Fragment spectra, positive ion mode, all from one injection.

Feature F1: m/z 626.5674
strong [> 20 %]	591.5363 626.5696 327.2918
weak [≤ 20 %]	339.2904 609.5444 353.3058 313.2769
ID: Ion formula C38H76NO5+; adduct and structure open. (p = 1.00). Elutes at 490 s.
Annotated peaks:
- 327.2918 = C23H37N+•
- 339.2904 = C21H39O3+
- 591.5363 = C38H71O4+ loss of H2O + NH3
- 609.5444 = C38H73O5+ loss of NH3
- 626.5696 = C38H76NO5+ precursor

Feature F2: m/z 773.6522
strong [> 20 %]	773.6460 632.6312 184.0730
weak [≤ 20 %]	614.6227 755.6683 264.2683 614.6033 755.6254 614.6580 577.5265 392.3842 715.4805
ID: Formula only (level 4): ion C44H90N2O6P+; adduct uncertain. Elutes at 500 s.
Annotated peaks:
- 184.0730 = C5H15NO4P+
- 264.2683 = C18H34N+
- 614.6227 = C42H80NO+ loss of C2H10NO5P
- 773.6460 = C44H90N2O6P+ precursor

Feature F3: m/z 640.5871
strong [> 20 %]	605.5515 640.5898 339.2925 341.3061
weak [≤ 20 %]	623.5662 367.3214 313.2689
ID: Ion formula C39H78NO5+; adduct and structure open. Class: Glycerolipids. (p = 1.00). Elutes at 501 s.
Annotated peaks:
- 339.2925 = C24H37N+•
- 341.3061 = C21H41O3+
- 367.3214 = C23H43O3+
- 605.5515 = C39H73O4+ loss of H2O + NH3
- 640.5898 = C39H78NO5+ precursor

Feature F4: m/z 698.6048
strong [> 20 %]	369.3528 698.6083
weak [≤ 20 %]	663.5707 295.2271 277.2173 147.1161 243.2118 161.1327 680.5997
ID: Likely formula C45H76O4 ([M+NH4]+, ion C45H80NO4+). Class: Steroids and steroid derivatives. (p = 0.99). Elutes at 510 s.
Annotated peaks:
- 295.2271 = C18H31O3+
- 369.3528 = C27H45+
- 663.5707 = C45H75O3+ loss of H2O + NH3
- 698.6083 = C45H80NO4+ precursor

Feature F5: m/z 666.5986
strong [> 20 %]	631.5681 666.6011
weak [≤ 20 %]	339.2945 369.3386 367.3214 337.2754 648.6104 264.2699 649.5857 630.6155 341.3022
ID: Likely formula C41H76O5 ([M+NH4]+, ion C41H80NO5+). (p = 0.97). Elutes at 512 s.
Annotated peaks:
- 337.2754 = C21H37O3+
- 339.2945 = C24H37N+•
- 367.3214 = C23H43O3+
- 369.3386 = C23H45O3+
- 631.5681 = C41H75O4+ loss of H2O + NH3
- 666.6011 = C41H80NO5+ precursor

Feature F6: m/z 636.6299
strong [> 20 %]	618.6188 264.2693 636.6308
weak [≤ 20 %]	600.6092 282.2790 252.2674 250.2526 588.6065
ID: Head-group and chain ions give ceramide: Cer 18:1;O2/23:0, C41H81NO3, [M+H]+. Elutes at 517 s.
Annotated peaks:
- 264.2693 = C18H34N+
- 282.2790 = C18H36NO+
- 600.6092 = C41H78NO+ loss of 2 H2O
- 618.6188 = C41H80NO2+ loss of H2O
- 636.6308 = C41H82NO3+ precursor

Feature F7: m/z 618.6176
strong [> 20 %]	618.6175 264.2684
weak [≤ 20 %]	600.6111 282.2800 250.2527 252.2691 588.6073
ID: Ion formula C41H80NO2+; adduct and structure open. (p = 1.00). Elutes at 519 s.
Annotated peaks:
- 250.2527 = C17H32N+
- 252.2691 = C17H34N+
- 264.2684 = C18H34N+
- 282.2800 = C18H36NO+
- 588.6073 = C40H78NO+ loss of CH2O
- 600.6111 = C41H78NO+ loss of H2O
- 618.6175 = C41H80NO2+ precursor

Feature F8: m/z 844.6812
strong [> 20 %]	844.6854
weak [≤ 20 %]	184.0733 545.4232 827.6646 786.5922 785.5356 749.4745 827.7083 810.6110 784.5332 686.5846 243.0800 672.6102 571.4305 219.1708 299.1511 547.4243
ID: Level 3: PC 40:1 | C48H94NO8P | [M+H]+. Sum composition; the individual chains are not resolved. Elutes at 523 s.
Annotated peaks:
- 184.0733 = C5H15NO4P+
- 672.6102 = C40H83NO4P+ loss of C8H12O4
- 686.5846 = C40H81NO5P+ loss of C8H14O3
- 844.6854 = C48H95NO8P+ precursor

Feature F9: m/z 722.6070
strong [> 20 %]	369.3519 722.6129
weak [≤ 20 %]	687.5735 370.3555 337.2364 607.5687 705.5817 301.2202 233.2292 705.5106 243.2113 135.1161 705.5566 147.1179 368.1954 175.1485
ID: [M+NH4]+ of CE 20:4;O2, C47H76O4. (p = 0.91). Elutes at 524 s.
Annotated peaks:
- 369.3519 = C27H45+
- 687.5735 = C47H75O3+ loss of H2O + NH3
- 722.6129 = C47H80NO4+ precursor

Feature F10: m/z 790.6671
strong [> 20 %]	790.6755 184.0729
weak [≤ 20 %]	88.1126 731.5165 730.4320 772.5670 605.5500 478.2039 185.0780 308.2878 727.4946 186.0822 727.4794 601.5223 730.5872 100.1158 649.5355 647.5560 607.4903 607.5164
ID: Level 3: PC O-37:0 | C45H92NO7P | [M+H]+. Elutes at 528 s.
Annotated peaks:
- 88.1126 = C5H14N+
- 184.0729 = C5H15NO4P+
- 790.6755 = C45H93NO7P+ precursor

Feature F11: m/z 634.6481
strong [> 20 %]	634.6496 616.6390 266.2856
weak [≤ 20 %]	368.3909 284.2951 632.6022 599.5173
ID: Ion formula C42H84NO2+; adduct and structure open. (p = 1.00). Elutes at 540 s.
Annotated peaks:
- 266.2856 = C18H36N+
- 284.2951 = C18H38NO+
- 368.3909 = C24H50NO+
- 616.6390 = C42H82NO+ loss of H2O
- 634.6496 = C42H84NO2+ precursor

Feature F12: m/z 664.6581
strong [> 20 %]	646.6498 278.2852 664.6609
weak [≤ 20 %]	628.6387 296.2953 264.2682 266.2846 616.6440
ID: Likely formula C43H85NO3 ([M+H]+, ion C43H86NO3+). Class: Sphingolipids. (p = 0.99). Elutes at 540 s.
Annotated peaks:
- 264.2682 = C18H34N+
- 278.2852 = C19H36N+
- 296.2953 = C19H38NO+
- 628.6387 = C43H82NO+ loss of 2 H2O
- 646.6498 = C43H84NO2+ loss of H2O
- 664.6609 = C43H86NO3+ precursor

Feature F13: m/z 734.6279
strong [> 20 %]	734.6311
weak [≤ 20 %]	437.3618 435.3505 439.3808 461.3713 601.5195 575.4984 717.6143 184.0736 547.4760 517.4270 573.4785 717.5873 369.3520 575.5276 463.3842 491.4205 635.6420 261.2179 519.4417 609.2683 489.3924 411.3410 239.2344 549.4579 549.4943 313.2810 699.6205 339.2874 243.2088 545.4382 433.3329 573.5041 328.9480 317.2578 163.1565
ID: Formula only (level 4): ion C45H84NO6+; adduct uncertain. Elutes at 540 s.
Annotated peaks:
- 184.0736 = C9H12O4+•
- 369.3520 = C27H45+
- 433.3329 = C27H45O4+
- 437.3618 = C27H49O4+
- 439.3808 = C27H51O4+
- 517.4270 = C33H57O4+
- 519.4417 = C33H59O4+
- 547.4760 = C35H63O4+ loss of C10H21NO2
- 573.4785 = C36H63NO4+•
- 575.5276 = C34H71O6+ loss of C11H13N
- 601.5195 = C39H69O4+ loss of C6H15NO2
- 734.6311 = C45H84NO6+ precursor

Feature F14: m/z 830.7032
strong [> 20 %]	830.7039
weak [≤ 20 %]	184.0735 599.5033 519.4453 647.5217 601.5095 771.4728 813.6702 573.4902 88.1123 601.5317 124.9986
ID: Level 3: PC O-40:1 | C48H96NO7P | [M+H]+. Elutes at 543 s.
Annotated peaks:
- 88.1123 = C5H14N+
- 184.0735 = C5H15NO4P+
- 601.5317 = C36H74O4P+
- 830.7039 = C48H97NO7P+ precursor

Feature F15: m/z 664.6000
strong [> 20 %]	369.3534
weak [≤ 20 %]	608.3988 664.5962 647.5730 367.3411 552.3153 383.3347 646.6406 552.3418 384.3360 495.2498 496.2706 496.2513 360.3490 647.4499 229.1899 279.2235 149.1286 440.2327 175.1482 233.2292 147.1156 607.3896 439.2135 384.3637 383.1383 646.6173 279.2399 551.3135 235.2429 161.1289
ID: Level 3: CE 18:3 | C45H74O2 | [M+NH4]+. Elutes at 552 s.
Annotated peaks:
- 369.3534 = C27H45+

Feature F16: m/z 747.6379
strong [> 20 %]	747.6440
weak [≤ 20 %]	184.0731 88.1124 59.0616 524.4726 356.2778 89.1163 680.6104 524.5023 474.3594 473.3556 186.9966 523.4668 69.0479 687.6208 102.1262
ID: Level 3: SM 37:0;O2 | C42H87N2O6P | [M+H]+. Elutes at 553 s.
Annotated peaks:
- 88.1124 = C5H14N+
- 184.0731 = C5H15NO4P+
- 687.6208 = C40H84N2O4P+ loss of C2H4O2
- 747.6440 = C42H88N2O6P+ precursor

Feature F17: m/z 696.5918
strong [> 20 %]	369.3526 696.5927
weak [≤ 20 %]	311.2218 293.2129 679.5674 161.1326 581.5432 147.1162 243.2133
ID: Likely formula C45H74O4 ([M+NH4]+, ion C45H78NO4+). (p = 0.99). Elutes at 555 s.
Annotated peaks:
- 293.2129 = C18H29O3+
- 311.2218 = C18H31O4+
- 369.3526 = C27H45+
- 679.5674 = C45H75O4+ loss of NH3
- 696.5927 = C45H78NO4+ precursor

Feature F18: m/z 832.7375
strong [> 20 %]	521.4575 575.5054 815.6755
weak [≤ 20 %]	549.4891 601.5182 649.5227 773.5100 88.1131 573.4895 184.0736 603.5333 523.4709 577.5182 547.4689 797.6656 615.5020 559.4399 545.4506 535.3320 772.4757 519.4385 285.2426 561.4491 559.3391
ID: Ion formula C52H98NO6+; adduct and structure open. (p = 0.97). Elutes at 562 s.
Annotated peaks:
- 184.0736 = C9H12O4+•
- 521.4575 = C33H61O4+
- 549.4891 = C35H65O4+
- 573.4895 = C37H65O4+
- 575.5054 = C37H67O4+
- 577.5182 = C37H69O4+
- 601.5182 = C39H69O4+

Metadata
Run type: pooled QC
Method: QTOF positive mode
Data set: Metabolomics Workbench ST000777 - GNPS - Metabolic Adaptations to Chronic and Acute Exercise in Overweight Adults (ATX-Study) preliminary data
